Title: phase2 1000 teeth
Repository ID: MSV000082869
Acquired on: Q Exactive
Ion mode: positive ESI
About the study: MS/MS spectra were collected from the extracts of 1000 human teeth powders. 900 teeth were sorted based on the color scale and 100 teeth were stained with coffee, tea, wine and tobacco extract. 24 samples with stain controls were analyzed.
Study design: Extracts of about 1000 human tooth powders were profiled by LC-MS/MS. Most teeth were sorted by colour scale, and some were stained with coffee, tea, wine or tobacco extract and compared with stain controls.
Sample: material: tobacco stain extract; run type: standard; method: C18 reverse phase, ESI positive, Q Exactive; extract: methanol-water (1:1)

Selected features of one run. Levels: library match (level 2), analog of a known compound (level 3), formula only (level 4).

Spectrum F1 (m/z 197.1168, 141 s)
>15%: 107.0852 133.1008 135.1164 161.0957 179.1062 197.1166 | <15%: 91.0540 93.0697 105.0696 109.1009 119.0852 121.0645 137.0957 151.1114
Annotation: Neutral losses: H2O (water) to 179.1062. [M+H]+ of Loliolide (C11H16O3); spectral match. CC1(C)CC(O)CC2(C)OC(=O)C=C12

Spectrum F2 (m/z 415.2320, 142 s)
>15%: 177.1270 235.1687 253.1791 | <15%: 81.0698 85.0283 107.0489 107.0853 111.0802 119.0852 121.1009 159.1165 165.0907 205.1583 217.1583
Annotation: Main product ions: 235.1687 C15H23O2+, 177.1270 C12H17O+. Level 3: related to the [M+H]+ ion of 3,5,5-Trimethyl-4-[3-(beta-D-glucopyranosyloxy)butyl]-2-cyclohexene-1-one, CC1=CC(=O)CC(C)(C)C1CCC(C)OC1OC(CO)C(O)C(O)C1O, with +C2H2O (+42.0106 Da). (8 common, 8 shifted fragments) Formula C21H34O8, [M+H]+. The scaffold is a hypothesis.

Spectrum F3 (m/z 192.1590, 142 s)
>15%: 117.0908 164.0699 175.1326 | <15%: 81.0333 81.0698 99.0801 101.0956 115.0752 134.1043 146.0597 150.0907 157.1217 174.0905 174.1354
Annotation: Ion formula C9H22NO3+; adduct and structure open. Confidence 0.97.
